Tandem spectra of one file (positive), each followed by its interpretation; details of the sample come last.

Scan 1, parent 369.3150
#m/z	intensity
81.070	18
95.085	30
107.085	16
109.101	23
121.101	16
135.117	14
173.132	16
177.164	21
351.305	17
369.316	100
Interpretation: Composition C26H41O+; not identified further. Estimated probability 0.99. RT = 7.7 min.
Peak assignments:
81.070 C6H9+
95.085 C7H11+
107.085 C8H11+
109.101 C8H13+
173.132 C13H17+ (loss of C13H24O)
177.164 C13H21+ (loss of C13H20O)
351.305 C26H39+ (loss of H2O)
369.316 precursor

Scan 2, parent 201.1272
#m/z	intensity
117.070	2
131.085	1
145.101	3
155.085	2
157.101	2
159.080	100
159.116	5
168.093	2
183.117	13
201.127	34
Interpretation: Composition C14H17O+; not identified further. Estimated probability 0.99. RT = 7.7 min.
Peak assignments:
159.080 C11H11O+ (loss of C3H6)
159.116 C12H15+ (loss of C2H2O)
183.117 C14H15+ (loss of H2O)
201.127 precursor

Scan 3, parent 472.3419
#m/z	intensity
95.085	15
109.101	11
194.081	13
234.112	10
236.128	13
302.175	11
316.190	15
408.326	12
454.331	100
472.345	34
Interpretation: Composition C29H46NO4+; not identified further. Estimated probability 1.00. RT = 7.7 min.
Peak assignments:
95.085 C7H11+
109.101 C8H13+
194.081 C10H12NO3+
234.112 C13H16NO3+
236.128 C13H18NO3+
302.175 C18H24NO3+ (loss of C11H22O)
316.190 C19H26NO3+ (loss of C10H20O)
408.326 C28H42NO+ (loss of CH2O2 + H2O)
454.331 C29H44NO3+ (loss of H2O)
472.345 precursor

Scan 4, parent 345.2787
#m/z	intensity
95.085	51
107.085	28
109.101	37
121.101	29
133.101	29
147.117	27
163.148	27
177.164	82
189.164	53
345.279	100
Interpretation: Composition C23H37O2+; not identified further. Estimated probability 0.99. RT = 7.7 min.
Peak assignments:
95.085 C7H11+
107.085 C8H11+
109.101 C8H13+
147.117 C11H15+ (loss of C12H22O2)
163.148 C12H19+ (loss of C11H18O2)
177.164 C13H21+ (loss of C10H16O2)
189.164 C14H21+ (loss of C9H16O2)
345.279 precursor

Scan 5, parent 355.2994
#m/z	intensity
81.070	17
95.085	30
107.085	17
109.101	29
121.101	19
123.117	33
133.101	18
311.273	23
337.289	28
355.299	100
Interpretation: Composition C25H39O+; not identified further. Estimated probability 1.00. RT = 7.7 min.
Peak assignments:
81.070 C6H9+
95.085 C7H11+
107.085 C8H11+
109.101 C8H13+
311.273 C23H35+ (loss of C2H4O)
337.289 C25H37+ (loss of H2O)
355.299 precursor

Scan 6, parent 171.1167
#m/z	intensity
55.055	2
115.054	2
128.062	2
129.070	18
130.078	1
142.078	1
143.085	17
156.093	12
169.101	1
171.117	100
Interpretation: Composition C13H15+; not identified further. Estimated probability 0.99. RT = 7.8 min.
Peak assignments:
55.055 C4H7+ (loss of C9H8)
115.054 C9H7+ (loss of C4H8)
128.062 C10H8+•
129.070 C10H9+ (loss of C3H6)
143.085 C11H11+ (loss of C2H4)
156.093 C12H12+•
171.117 precursor

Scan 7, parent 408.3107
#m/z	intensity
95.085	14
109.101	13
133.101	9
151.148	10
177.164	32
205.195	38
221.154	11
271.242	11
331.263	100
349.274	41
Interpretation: Ion C24H42NO4+, likely [M+NH4]+ of C24H38O4; structure open. Estimated probability 0.97. RT = 7.8 min.
Peak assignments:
95.085 C7H11+
109.101 C8H13+
151.148 C11H19+
177.164 C13H21+
205.195 C15H25+
221.154 C14H21O2+ (loss of C10H21NO2)
271.242 C20H31+ (loss of C4H11NO4)
331.263 C22H35O2+ (loss of C2H7NO2)
349.274 C22H37O3+ (loss of C2H5NO)

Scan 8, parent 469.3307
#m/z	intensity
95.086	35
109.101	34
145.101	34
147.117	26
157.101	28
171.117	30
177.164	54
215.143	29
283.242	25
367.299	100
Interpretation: Composition C30H45O4+; not identified further. Estimated probability 1.00. RT = 7.8 min.
Peak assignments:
95.086 C7H11+
109.101 C8H13+
145.101 C11H13+
147.117 C11H15+
157.101 C12H13+
171.117 C13H15+
177.164 C13H21+
215.143 C15H19O+
283.242 C21H31+ (loss of C9H14O4)
367.299 C26H39O+ (loss of C4H6O3)

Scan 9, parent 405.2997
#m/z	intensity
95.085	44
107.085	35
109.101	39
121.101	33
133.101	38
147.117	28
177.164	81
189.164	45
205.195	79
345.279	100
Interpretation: Composition C25H41O4+; not identified further. Estimated probability 1.00. RT = 7.8 min.
Peak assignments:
95.085 C7H11+
107.085 C8H11+
109.101 C8H13+
147.117 C11H15+
177.164 C13H21+
189.164 C14H21+
205.195 C15H25+
345.279 C23H37O2+ (loss of C2H4O2)

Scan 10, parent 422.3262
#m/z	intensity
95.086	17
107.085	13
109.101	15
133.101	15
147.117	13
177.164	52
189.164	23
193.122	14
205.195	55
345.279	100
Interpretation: Composition C25H44NO4+; not identified further. Estimated probability 0.99. RT = 7.8 min.
Peak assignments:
95.086 C7H11+
107.085 C8H11+
109.101 C8H13+
147.117 C11H15+
177.164 C13H21+
189.164 C14H21+
193.122 C12H17O2+
205.195 C15H25+
345.279 C23H37O2+ (loss of C2H7NO2)

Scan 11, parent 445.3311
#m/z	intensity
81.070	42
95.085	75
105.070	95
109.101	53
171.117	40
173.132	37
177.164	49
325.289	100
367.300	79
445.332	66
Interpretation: Composition C28H45O4+; not identified further. Estimated probability 1.00. RT = 7.8 min.
Peak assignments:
81.070 C6H9+
95.085 C7H11+
105.070 C8H9+
109.101 C8H13+
171.117 C13H15+
173.132 C13H17+
177.164 C13H21+
325.289 C24H37+ (loss of C4H8O4)
367.300 C26H39O+ (loss of C2H6O3)
445.332 precursor

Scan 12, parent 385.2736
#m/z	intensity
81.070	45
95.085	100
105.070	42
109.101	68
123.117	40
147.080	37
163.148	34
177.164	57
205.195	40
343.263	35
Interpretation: Composition C25H37O3+; not identified further. Estimated probability 1.00. RT = 7.8 min.
Peak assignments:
81.070 C6H9+
95.085 C7H11+
105.070 C8H9+
109.101 C8H13+
147.080 C10H11O+
163.148 C12H19+
177.164 C13H21+
205.195 C15H25+ (loss of C10H12O3)
343.263 C23H35O2+ (loss of C2H2O)

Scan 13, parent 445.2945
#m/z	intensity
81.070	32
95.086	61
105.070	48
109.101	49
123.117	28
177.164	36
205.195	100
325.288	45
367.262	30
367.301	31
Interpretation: Composition C27H41O5+; not identified further. Estimated probability 1.00. RT = 7.8 min.
Peak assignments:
81.070 C6H9+
95.086 C7H11+
105.070 C8H9+
109.101 C8H13+
177.164 C13H21+
205.195 C15H25+
325.288 C24H37+ (loss of C3H4O5)
367.262 C25H35O2+ (loss of C2H6O3)
367.301 C26H39O+ (loss of CH2O4)

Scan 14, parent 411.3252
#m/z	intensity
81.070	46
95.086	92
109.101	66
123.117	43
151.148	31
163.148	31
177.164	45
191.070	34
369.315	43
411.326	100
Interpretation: Composition C28H43O2+; not identified further. Estimated probability 1.00. RT = 7.8 min.
Peak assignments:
81.070 C6H9+
95.086 C7H11+
109.101 C8H13+
151.148 C11H19+
163.148 C12H19+
177.164 C13H21+
369.315 C26H41O+ (loss of C2H2O)
411.326 precursor
Candidates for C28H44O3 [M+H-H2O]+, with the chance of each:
22% Ergosterol peroxide, CC(C)C(C)C=CC(C)C1CCC2C1(C)CCC1C23C=CC2(CC(O)CCC12C)OO3
78% not listed

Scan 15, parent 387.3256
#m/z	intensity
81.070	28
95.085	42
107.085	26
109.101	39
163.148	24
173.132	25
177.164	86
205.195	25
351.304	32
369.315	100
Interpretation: Composition C26H43O2+; not identified further. Estimated probability 1.00. RT = 7.8 min.
Peak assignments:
81.070 C6H9+
95.085 C7H11+
107.085 C8H11+
109.101 C8H13+
163.148 C12H19+
173.132 C13H17+
177.164 C13H21+
205.195 C15H25+ (loss of C11H18O2)
351.304 C26H39+ (loss of 2 H2O)
369.315 C26H41O+ (loss of H2O)

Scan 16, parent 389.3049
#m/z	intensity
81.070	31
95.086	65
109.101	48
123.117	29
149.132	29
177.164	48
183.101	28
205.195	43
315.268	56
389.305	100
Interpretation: Composition C25H41O3+; not identified further. Estimated probability 0.99. RT = 7.8 min.
Peak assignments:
81.070 C6H9+
95.086 C7H11+
109.101 C8H13+
149.132 C11H17+
177.164 C13H21+
183.101 C10H15O3+
205.195 C15H25+ (loss of C10H16O3)
315.268 C22H35O+ (loss of C3H6O2)
389.305 precursor

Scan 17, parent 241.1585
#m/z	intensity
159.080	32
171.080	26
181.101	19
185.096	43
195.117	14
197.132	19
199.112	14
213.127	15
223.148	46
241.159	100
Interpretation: Composition C17H21O+; not identified further. Estimated probability 1.00. RT = 7.9 min.
Peak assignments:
159.080 C11H11O+ (loss of C6H10)
171.080 C12H11O+ (loss of C5H10)
181.101 C14H13+ (loss of C3H8O)
185.096 C13H13O+ (loss of C4H8)
195.117 C15H15+ (loss of C2H6O)
197.132 C15H17+ (loss of C2H4O)
199.112 C14H15O+ (loss of C3H6)
213.127 C15H17O+ (loss of C2H4)
223.148 C17H19+ (loss of H2O)
241.159 precursor

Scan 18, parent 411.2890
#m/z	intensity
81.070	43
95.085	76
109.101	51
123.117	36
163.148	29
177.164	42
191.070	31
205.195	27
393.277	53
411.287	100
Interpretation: Composition C27H39O3+; not identified further. Estimated probability 1.00. RT = 7.9 min.
Peak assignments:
81.070 C6H9+
95.085 C7H11+
109.101 C8H13+
163.148 C12H19+
177.164 C13H21+
191.070 C11H11O3+
205.195 C15H25+
393.277 C27H37O2+ (loss of H2O)
411.287 precursor

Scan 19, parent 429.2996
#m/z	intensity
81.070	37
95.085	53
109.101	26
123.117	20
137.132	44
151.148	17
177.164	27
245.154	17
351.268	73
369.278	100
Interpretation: Composition C27H41O4+; not identified further. Estimated probability 1.00. RT = 8.0 min.
Peak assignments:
81.070 C6H9+
95.085 C7H11+
109.101 C8H13+
137.132 C10H17+
151.148 C11H19+
177.164 C13H21+
245.154 C16H21O2+ (loss of C11H20O2)
351.268 C25H35O+ (loss of C2H6O3)
369.278 C25H37O2+ (loss of C2H4O2)

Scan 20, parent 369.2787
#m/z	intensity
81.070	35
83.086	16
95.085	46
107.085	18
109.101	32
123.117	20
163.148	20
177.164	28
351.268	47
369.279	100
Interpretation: Composition C25H37O2+; not identified further. Estimated probability 1.00. RT = 8.0 min.
Peak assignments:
81.070 C6H9+
83.086 C6H11+
95.085 C7H11+
107.085 C8H11+
109.101 C8H13+
163.148 C12H19+
177.164 C13H21+ (loss of C12H16O2)
351.268 C25H35O+ (loss of H2O)
369.279 precursor

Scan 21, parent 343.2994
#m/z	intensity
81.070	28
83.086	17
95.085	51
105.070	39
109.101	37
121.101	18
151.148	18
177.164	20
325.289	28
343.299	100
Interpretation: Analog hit: 24(S)-hydroxycholesterol | CC(C)C(O)CCC(C)C1CCC2C3CC=C4CC(O)CCC4(C)C3CCC12C | [M+H-H2O]+ | delta -42.0470 | -C3H6. Ion formula C24H39O+. The formula is firmer than the structure. RT = 8.0 min.
Peak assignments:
81.070 C6H9+
83.086 C6H11+
95.085 C7H11+
105.070 C8H9+
109.101 C8H13+
177.164 C13H21+ (loss of C11H18O)
325.289 C24H37+ (loss of H2O)
343.299 precursor

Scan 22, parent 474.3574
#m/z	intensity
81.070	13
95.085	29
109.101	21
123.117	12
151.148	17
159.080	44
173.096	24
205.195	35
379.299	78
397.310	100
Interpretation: Composition C29H48NO4+; not identified further. Estimated probability 1.00. RT = 8.0 min.
Peak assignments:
81.070 C6H9+
95.085 C7H11+
109.101 C8H13+
151.148 C11H19+
159.080 C11H11O+
173.096 C12H13O+
205.195 C15H25+
379.299 C27H39O+ (loss of C2H9NO3)
397.310 C27H41O2+ (loss of C2H7NO2)

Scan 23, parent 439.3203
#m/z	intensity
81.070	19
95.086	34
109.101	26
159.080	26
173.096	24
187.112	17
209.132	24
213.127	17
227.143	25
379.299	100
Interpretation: Composition C29H43O3+; not identified further. Estimated probability 0.99. RT = 8.1 min.
Peak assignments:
81.070 C6H9+
95.086 C7H11+
109.101 C8H13+
159.080 C11H11O+
173.096 C12H13O+
187.112 C13H15O+
209.132 C16H17+
213.127 C15H17O+
227.143 C16H19O+
379.299 C27H39O+ (loss of C2H4O2)

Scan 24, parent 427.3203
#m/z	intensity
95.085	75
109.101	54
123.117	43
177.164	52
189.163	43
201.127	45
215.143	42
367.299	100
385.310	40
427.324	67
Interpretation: Not annotated. RT = 8.1 min

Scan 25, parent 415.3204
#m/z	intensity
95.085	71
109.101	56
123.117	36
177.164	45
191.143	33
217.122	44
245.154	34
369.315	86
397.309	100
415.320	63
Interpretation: Composition C27H43O3+; not identified further. Estimated probability 1.00. RT = 8.1 min.
Peak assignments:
95.085 C7H11+
109.101 C8H13+
177.164 C13H21+
191.143 C13H19O+
217.122 C14H17O2+ (loss of C13H26O)
245.154 C16H21O2+ (loss of C11H22O)
369.315 C26H41O+ (loss of CH2O2)
397.309 C27H41O2+ (loss of H2O)
415.320 precursor

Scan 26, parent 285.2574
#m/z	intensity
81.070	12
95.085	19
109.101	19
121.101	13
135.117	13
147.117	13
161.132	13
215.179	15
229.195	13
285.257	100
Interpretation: Composition C21H33+; not identified further. Estimated probability 0.97. RT = 8.1 min.
Peak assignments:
81.070 C6H9+
95.085 C7H11+ (loss of C14H22)
109.101 C8H13+ (loss of C13H20)
147.117 C11H15+ (loss of C10H18)
161.132 C12H17+ (loss of C9H16)
215.179 C16H23+ (loss of C5H10)
229.195 C17H25+ (loss of C4H8)
285.257 precursor

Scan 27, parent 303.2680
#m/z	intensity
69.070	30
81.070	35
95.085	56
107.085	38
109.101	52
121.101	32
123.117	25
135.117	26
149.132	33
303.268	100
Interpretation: Composition C21H35O+; not identified further. Estimated probability 1.00. RT = 8.1 min.
Peak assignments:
69.070 C5H9+
81.070 C6H9+
95.085 C7H11+
107.085 C8H11+ (loss of C13H24O)
109.101 C8H13+ (loss of C13H22O)
149.132 C11H17+ (loss of C10H18O)
303.268 precursor

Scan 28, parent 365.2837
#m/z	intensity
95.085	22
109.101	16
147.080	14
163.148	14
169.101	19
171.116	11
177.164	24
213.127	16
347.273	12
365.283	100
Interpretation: Composition C26H37O+; not identified further. Estimated probability 0.98. RT = 8.1 min.
Peak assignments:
95.085 C7H11+
109.101 C8H13+
147.080 C10H11O+
163.148 C12H19+
169.101 C13H13+ (loss of C13H24O)
171.116 C13H15+ (loss of C13H22O)
177.164 C13H21+ (loss of C13H16O)
213.127 C15H17O+ (loss of C11H20)
347.273 C26H35+ (loss of H2O)
365.283 precursor

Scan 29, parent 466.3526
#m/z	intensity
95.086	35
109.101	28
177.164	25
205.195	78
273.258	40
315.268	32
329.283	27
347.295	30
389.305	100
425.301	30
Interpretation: Ion C27H48NO5+, likely [M+NH4]+ of C27H44O5; structure open. Likely class: Prenol lipids. Estimated probability 0.98. RT = 8.2 min.
Peak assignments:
95.086 C7H11+
109.101 C8H13+
177.164 C13H21+
205.195 C15H25+
273.258 C20H33+ (loss of C7H15NO5)
315.268 C22H35O+ (loss of C5H13NO4)
329.283 C23H37O+ (loss of C4H11NO4)
347.295 C23H39O2+ (loss of C4H9NO3)
389.305 C25H41O3+ (loss of C2H7NO2)

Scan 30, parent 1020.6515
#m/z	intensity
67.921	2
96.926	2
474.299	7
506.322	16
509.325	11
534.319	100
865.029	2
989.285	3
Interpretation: No annotation. RT = 8.2 min

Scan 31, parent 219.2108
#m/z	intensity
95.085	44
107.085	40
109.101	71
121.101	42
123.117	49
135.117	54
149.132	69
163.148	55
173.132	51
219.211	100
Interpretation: Composition C16H27+; not identified further. Estimated probability 1.00. RT = 8.3 min.
Peak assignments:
95.085 C7H11+ (loss of C9H16)
107.085 C8H11+ (loss of C8H16)
109.101 C8H13+ (loss of C8H14)
149.132 C11H17+ (loss of C5H10)
163.148 C12H19+ (loss of C4H8)
219.211 precursor

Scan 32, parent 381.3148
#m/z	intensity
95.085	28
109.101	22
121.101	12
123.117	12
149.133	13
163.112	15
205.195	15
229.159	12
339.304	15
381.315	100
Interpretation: Composition C27H41O+; not identified further. Estimated probability 1.00. RT = 8.3 min.
Peak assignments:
95.085 C7H11+
109.101 C8H13+
149.133 C11H17+
163.112 C11H15O+
205.195 C15H25+ (loss of C12H16O)
229.159 C16H21O+ (loss of C11H20)
339.304 C25H39+ (loss of C2H2O)
381.315 precursor

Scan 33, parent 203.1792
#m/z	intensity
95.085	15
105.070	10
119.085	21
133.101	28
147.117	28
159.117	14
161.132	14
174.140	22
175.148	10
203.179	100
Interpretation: Composition C15H23+; not identified further. Estimated probability 1.00. RT = 8.3 min.
Peak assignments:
95.085 C7H11+ (loss of C8H12)
105.070 C8H9+ (loss of C7H14)
119.085 C9H11+ (loss of C6H12)
147.117 C11H15+ (loss of C4H8)
159.117 C12H15+ (loss of C3H8)
161.132 C12H17+ (loss of C3H6)
174.140 C13H18+•
175.148 C13H19+ (loss of C2H4)
203.179 precursor

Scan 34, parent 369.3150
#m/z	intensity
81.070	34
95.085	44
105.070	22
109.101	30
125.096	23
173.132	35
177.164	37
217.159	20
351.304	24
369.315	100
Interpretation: Composition C26H41O+; not identified further. Estimated probability 0.99. RT = 8.3 min.
Peak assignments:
81.070 C6H9+
95.085 C7H11+
105.070 C8H9+
109.101 C8H13+
125.096 C8H13O+
173.132 C13H17+ (loss of C13H24O)
177.164 C13H21+ (loss of C13H20O)
217.159 C15H21O+ (loss of C11H20)
351.304 C26H39+ (loss of H2O)
369.315 precursor

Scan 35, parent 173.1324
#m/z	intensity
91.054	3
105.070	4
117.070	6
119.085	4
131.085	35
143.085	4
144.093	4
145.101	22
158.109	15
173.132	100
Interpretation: Composition C13H17+; not identified further. Estimated probability 1.00. RT = 8.3 min.
Peak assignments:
91.054 C7H7+ (loss of C6H10)
105.070 C8H9+ (loss of C5H8)
117.070 C9H9+ (loss of C4H8)
119.085 C9H11+ (loss of C4H6)
131.085 C10H11+ (loss of C3H6)
143.085 C11H11+ (loss of C2H6)
144.093 C11H12+•
145.101 C11H13+ (loss of C2H4)
158.109 C12H14+•
173.132 precursor

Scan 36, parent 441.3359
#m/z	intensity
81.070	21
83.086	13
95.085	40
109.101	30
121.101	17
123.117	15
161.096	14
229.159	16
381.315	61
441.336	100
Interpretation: Composition C29H45O3+; not identified further. Estimated probability 1.00. RT = 8.4 min.
Peak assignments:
81.070 C6H9+
83.086 C6H11+
95.085 C7H11+
109.101 C8H13+
161.096 C11H13O+
229.159 C16H21O+
381.315 C27H41O+ (loss of C2H4O2)
441.336 precursor

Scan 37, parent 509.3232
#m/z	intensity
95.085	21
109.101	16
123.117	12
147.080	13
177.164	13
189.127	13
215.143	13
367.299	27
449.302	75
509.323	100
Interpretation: Ion C30H46NaO5+, likely [M+Na]+ of C30H46O5; structure open. Estimated probability 0.98. RT = 8.4 min.
Peak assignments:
95.085 C7H11+
109.101 C8H13+
147.080 C10H11O+
177.164 C13H21+
189.127 C13H17O+
215.143 C15H19O+
367.299 C26H39O+ (loss of C4H7NaO4)
449.302 C28H42NaO3+ (loss of C2H4O2)
509.323 precursor

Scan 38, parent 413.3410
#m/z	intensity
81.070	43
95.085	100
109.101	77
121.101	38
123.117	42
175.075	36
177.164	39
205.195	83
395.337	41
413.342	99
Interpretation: Composition C28H45O2+; not identified further. Estimated probability 1.00. RT = 8.4 min.
Peak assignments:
81.070 C6H9+
95.085 C7H11+
109.101 C8H13+
175.075 C11H11O2+
177.164 C13H21+
205.195 C15H25+
413.342 precursor
Candidates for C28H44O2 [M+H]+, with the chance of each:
17% 1alpha-hydroxyvitamin D2, C=C1C(=CC=C2CCCC3(C)C2CCC3C(C)C=CC(C)C(C)C)CC(O)CC1O
4% CC1(C)CCC2(C)CCC3(C)C(=CC(=O)C4C5(C)CCC(O)CC5CCC43C)C2C1
4% CCC1(C)C(C(C)C)CCC2(C)C3CCC4(C=O)CC(=O)C(C(C)C)=C4C3CCC12
75% not listed

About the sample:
Source given for the study: environmental samples
Mass spectrometer: Q Exactive
This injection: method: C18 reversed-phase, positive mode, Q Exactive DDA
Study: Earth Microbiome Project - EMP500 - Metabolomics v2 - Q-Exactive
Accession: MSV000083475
